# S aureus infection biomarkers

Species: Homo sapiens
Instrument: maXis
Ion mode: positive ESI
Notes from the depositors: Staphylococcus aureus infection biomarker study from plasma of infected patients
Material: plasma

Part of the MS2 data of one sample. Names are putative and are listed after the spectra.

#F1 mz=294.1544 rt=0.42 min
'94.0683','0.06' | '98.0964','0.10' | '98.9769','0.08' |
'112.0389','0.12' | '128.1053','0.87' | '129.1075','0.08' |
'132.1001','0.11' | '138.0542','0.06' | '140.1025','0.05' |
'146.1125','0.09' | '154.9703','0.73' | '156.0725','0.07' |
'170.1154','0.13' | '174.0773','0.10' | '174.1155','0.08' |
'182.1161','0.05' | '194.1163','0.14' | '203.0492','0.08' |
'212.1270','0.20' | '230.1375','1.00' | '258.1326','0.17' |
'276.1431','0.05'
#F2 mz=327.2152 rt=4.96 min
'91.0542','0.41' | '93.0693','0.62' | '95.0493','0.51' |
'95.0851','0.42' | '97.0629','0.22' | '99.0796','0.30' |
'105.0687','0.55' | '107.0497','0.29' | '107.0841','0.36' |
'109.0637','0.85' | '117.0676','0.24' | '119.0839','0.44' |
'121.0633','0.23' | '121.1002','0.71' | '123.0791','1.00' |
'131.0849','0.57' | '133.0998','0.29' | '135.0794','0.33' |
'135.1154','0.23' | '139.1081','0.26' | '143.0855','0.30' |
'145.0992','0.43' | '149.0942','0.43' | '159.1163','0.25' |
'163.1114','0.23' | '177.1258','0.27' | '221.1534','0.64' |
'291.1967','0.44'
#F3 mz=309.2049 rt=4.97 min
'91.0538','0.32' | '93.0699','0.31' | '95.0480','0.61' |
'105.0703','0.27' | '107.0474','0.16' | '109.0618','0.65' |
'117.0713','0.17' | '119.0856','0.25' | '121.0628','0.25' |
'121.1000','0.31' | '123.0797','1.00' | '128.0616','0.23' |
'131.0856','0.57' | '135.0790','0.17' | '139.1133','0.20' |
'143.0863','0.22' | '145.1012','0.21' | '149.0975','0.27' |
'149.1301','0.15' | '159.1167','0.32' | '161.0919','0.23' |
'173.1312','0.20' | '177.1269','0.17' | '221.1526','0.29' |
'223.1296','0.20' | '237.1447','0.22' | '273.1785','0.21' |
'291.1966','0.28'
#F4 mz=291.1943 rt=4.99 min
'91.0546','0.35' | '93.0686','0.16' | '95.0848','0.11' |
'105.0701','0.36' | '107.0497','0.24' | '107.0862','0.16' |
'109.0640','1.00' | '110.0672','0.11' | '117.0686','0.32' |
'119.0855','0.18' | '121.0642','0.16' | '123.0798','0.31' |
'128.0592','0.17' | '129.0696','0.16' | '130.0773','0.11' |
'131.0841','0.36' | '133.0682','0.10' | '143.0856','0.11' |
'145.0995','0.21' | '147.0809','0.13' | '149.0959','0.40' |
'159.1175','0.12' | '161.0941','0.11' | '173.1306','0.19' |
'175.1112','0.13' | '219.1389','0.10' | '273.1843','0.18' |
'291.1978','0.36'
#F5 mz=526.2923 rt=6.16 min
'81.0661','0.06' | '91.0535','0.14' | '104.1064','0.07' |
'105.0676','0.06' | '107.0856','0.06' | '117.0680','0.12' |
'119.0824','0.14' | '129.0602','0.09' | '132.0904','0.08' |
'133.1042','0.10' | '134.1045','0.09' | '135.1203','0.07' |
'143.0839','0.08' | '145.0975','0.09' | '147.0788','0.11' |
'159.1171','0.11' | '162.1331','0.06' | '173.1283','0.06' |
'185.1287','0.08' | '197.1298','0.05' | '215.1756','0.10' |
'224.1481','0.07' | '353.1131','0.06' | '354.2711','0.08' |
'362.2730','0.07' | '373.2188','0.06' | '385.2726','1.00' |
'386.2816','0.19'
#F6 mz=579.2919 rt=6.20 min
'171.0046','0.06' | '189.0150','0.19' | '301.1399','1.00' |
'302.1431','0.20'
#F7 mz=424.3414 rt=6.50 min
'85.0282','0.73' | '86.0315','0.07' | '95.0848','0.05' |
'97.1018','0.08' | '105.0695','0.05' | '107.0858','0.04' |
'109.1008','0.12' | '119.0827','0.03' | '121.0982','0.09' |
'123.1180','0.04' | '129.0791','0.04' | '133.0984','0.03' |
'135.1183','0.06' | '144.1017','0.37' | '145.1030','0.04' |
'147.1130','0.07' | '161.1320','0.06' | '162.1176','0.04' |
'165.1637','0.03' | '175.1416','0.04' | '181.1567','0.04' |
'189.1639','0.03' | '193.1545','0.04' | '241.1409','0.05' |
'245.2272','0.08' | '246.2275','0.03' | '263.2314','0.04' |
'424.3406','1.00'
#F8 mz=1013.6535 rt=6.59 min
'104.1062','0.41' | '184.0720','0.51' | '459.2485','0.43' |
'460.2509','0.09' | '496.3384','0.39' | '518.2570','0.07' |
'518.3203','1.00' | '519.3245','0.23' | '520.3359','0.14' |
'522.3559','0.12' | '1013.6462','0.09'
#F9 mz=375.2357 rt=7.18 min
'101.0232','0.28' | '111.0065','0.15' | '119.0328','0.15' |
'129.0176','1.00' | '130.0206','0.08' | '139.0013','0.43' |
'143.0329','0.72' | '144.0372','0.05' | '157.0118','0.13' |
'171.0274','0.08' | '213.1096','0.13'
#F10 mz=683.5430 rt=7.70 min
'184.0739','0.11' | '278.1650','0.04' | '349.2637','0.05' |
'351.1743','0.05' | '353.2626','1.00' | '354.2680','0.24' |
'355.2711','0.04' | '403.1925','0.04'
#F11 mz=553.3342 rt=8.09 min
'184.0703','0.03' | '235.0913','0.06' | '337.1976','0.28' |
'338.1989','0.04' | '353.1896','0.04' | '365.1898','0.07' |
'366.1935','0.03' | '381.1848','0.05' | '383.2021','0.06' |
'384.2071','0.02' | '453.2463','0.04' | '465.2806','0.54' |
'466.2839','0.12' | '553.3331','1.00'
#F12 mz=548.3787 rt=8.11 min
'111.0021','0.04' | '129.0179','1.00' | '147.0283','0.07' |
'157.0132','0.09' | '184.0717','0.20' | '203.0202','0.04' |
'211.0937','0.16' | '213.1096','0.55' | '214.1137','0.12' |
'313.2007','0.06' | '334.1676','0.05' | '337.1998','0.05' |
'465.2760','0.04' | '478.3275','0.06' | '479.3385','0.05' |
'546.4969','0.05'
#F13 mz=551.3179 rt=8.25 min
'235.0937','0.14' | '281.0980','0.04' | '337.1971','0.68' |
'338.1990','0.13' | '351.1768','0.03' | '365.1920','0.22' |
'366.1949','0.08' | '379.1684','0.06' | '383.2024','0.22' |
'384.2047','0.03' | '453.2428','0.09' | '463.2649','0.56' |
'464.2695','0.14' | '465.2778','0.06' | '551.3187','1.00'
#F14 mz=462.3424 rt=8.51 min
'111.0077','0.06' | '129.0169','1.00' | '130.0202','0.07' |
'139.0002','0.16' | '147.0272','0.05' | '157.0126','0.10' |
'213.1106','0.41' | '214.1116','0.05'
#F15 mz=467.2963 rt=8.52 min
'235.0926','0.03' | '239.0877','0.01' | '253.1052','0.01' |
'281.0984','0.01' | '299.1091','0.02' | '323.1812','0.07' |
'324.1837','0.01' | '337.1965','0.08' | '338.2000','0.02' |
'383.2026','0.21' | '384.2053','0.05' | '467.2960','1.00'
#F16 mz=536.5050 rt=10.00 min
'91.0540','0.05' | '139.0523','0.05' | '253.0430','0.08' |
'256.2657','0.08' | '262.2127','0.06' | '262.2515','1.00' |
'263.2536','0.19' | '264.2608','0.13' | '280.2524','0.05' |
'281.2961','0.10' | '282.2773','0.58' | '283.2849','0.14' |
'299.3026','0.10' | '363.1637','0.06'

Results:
F1 (294.1544): C12H24NO7+; most likely C12H23NO7 as [M+H]+. No structure assigned.
Peaks: 276.1431: C12H22NO6+ (loss of H2O); 258.1326: C12H20NO5+ (loss of 2 H2O); 230.1375: C11H20NO4+ (loss of CH2O2 + H2O); 212.1270: C11H18NO3+ (loss of CH6O4); 194.1163: C11H16NO2+; 182.1161: C10H16NO2+; 138.0542: C7H8NO2+; 132.1001: C6H14NO2+; 128.1053: C7H14NO+; 112.0389: C5H6NO2+; 98.0964: C6H12N+
Possible structures for C12H23NO7 [M+H]+ (probability): CC(C)CC(NC(C=O)C(O)C(O)C(O)CO)C(=O)O, p=15%; CCC(C)C(NC(C=O)C(O)C(O)C(O)CO)C(=O)O (in silico), p=5%; something else, p=80%
F2 (327.2152): The ion is C18H31O5+.
Peaks: 221.1534: C14H21O2+; 177.1258: C12H17O+; 163.1114: C11H15O+; 159.1163: C12H15+; 149.0942: C10H13O+; 143.0855: C11H11+; 135.1154: C10H15+; 135.0794: C9H11O+; 133.0998: C10H13+; 131.0849: C10H11+; 123.0791: C8H11O+; 121.1002: C9H13+; 121.0633: C8H9O+; 119.0839: C9H11+; 109.0637: C7H9O+; 107.0841: C8H11+; 105.0687: C8H9+; 99.0796: C6H11O+; 95.0851: C7H11+; 95.0493: C6H7O+; 93.0693: C7H9+; 91.0542: C7H7+
F3 (309.2049): The ion is C18H29O4+.
Peaks: 221.1526: C14H21O2+ (loss of C4H8O2); 177.1269: C12H17O+; 173.1312: C13H17+; 159.1167: C12H15+; 145.1012: C11H13+; 135.0790: C9H11O+; 131.0856: C10H11+; 128.0616: C10H8+•; 123.0797: C8H11O+; 121.1000: C9H13+; 119.0856: C9H11+; 95.0480: C6H7O+; 93.0699: C7H9+; 91.0538: C7H7+
F4 (291.1943): The ion is C18H27O3+. Possibly an in-source product of F2.
Peaks: 273.1843: C18H25O2+ (loss of H2O); 175.1112: C12H15O+; 173.1306: C13H17+; 161.0941: C11H13O+; 149.0959: C10H13O+; 145.0995: C11H13+; 143.0856: C11H11+; 131.0841: C10H11+; 130.0773: C10H10+•; 129.0696: C10H9+; 123.0798: C8H11O+; 121.0642: C8H9O+; 119.0855: C9H11+; 117.0686: C9H9+; 109.0640: C7H9O+; 105.0701: C8H9+; 95.0848: C7H11+; 93.0686: C7H9+; 91.0546: C7H7+
F5 (526.2923): Fragments are those of a lysophosphatidylethanolamine. Mass fits LPE 22:6, C27H44NO7P, as [M+H]+. Double-bond position and branching are not determined.
Peaks: 386.2816: C21H41NO3P+; 385.2726: C25H37O3+; 353.1131: C17H22O6P+; 197.1298: C8H22O3P+; 147.0788: C10H11O+; 143.0839: C11H11+; 107.0856: C8H11+; 91.0535: C7H7+
F6 (579.2919): The ion is C32H44NaO8+.
Peaks: 189.0150: C8H6NaO4+
F7 (424.3414): [M]+ of CAR 18:2, C25H46NO4.
Peaks: 424.3406: C25H46NO4+ precursor; 241.1409: C13H21O4+; 181.1567: C12H21O+; 165.1637: C12H21+; 161.1320: C12H17+; 144.1017: C7H14NO2+; 109.1008: C8H13+; 107.0858: C8H11+; 105.0695: C8H9+; 95.0848: C7H11+; 85.0282: C4H5O2+
F8 (1013.6535): The ion is C48H100N2NaO14P2+. Likely class: Glycerophospholipids.
Peaks: 1013.6462: C48H100N2NaO14P2+ precursor; 104.1062: C5H14NO+
F9 (375.2357): C19H35O7+; most likely C19H34O7 as [M+H]+. No structure assigned.
Peaks: 213.1096: C11H17O4+; 171.0274: C7H7O5+; 157.0118: C6H5O5+; 143.0329: C6H7O4+; 129.0176: C5H5O4+; 119.0328: C4H7O4+; 111.0065: C5H3O3+; 101.0232: C4H5O3+
F10 (683.5430): The ion is C38H76NaO8+.
Peaks: 353.2626: C19H38NaO4+
F11 (553.3342): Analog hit: Butyryl trihexyl citrate | CCCCCCOC(=O)CC(CC(=O)OCCCCCC)(OC(=O)CCC)C(=O)OCCCCCC | [M+Na]+ | delta +15.9949 | +O. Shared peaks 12, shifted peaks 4. Ion C28H50NaO9+, neutral C28H50O9. Likely change: an extra oxygen (hydroxylated or oxidized form). The link is tentative.
Peaks: 553.3331: C28H50NaO9+ precursor; 381.1848: C18H30NaO7+; 365.1898: C18H30NaO6+; 353.1896: C17H30NaO6+; 235.0913: C11H16NaO4+
F12 (548.3787): C28H54NO9+; most likely C28H50O9 as [M+NH4]+. No structure assigned.
Peaks: 313.2007: C17H29O5+; 213.1096: C11H17O4+; 184.0717: C9H12O4+•; 147.0283: C5H7O5+; 129.0179: C5H5O4+
F13 (551.3179): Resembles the [M+Na]+ spectrum of Butyryl trihexyl citrate (CCCCCCOC(=O)CC(CC(=O)OCCCCCC)(OC(=O)CCC)C(=O)OCCCCCC, m/z 537.3398); the precursor differs by +O -H2. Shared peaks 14, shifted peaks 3. Formula C28H48O9, [M+Na]+. Reads as CH2 oxidized to a carbonyl. The link is tentative.
Peaks: 551.3187: C28H48NaO9+ precursor; 379.1684: C18H28NaO7+; 281.0980: C12H18NaO6+
F14 (462.3424): C24H48NO7+; most likely C24H44O7 as [M+NH4]+. No structure assigned.
Peaks: 213.1106: C11H17O4+; 157.0126: C6H5O5+; 147.0272: C5H7O5+; 129.0169: C5H5O4+; 111.0077: C5H3O3+
Possible structures for C24H44O7 [M+NH4]+ (probability): trihexyl 2-hydroxypropane-1,2,3-tricarboxylate, CCCCCCOC(=O)CC(O)(CC(=O)OCCCCCC)C(=O)OCCCCCC, p=44%; tris(4-methylpentyl) 2-hydroxypropane-1,2,3-tricarboxylate, CC(C)CCCOC(=O)CC(O)(CC(=O)OCCCC(C)C)C(=O)OCCCC(C)C, p=7%; tris(3-methylpentyl) 2-hydroxypropane-1,2,3-tricarboxylate, CCC(C)CCOC(=O)CC(O)(CC(=O)OCCC(C)CC)C(=O)OCCC(C)CC, p=5%; CC(C)CC(C)OC(=O)CC(O)(CC(=O)OC(C)CC(C)C)C(=O)OC(C)CC(C)C, p=4%; tris(2-methylpentyl) 2-hydroxypropane-1,2,3-tricarboxylate, CCCC(C)COC(=O)CC(O)(CC(=O)OCC(C)CCC)C(=O)OCC(C)CCC, p=4%; something else, p=36%
F15 (467.2963): C24H44NaO7+; most likely C24H44O7 as [M+Na]+. No structure assigned.
Peaks: 467.2960: C24H44NaO7+ precursor; 383.2026: C18H32NaO7+ (loss of C6H12); 337.1965: C17H30NaO5+; 323.1812: C16H28NaO5+; 299.1091: C12H20NaO7+; 281.0984: C12H18NaO6+; 253.1052: C13H17O5+; 239.0877: C10H16NaO5+; 235.0926: C11H16NaO4+
Possible structures for C24H44O7 [M+Na]+ (probability): trihexyl 2-hydroxypropane-1,2,3-tricarboxylate, CCCCCCOC(=O)CC(O)(CC(=O)OCCCCCC)C(=O)OCCCCCC, p=21%; tris(3-methylpentyl) 2-hydroxypropane-1,2,3-tricarboxylate, CCC(C)CCOC(=O)CC(O)(CC(=O)OCCC(C)CC)C(=O)OCCC(C)CC, p=6%; tris(2-methylpentyl) 2-hydroxypropane-1,2,3-tricarboxylate, CCCC(C)COC(=O)CC(O)(CC(=O)OCC(C)CCC)C(=O)OCC(C)CCC, p=5%; CC(C)C(C)COC(=O)CC(O)(CC(=O)OCC(C)C(C)C)C(=O)OCC(C)C(C)C, p=5%; CCC(C)(C)COC(=O)CC(O)(CC(=O)OCC(C)(C)CC)C(=O)OCC(C)(C)CC, p=4%; something else, p=59%
F16 (536.5050): C34H66NO3+; most likely C34H65NO3 as [M+H]+. No structure assigned. Likely class: Sphingolipids.
Peaks: 282.2773: C18H36NO+; 262.2515: C18H32N+; 91.0540: C7H7+
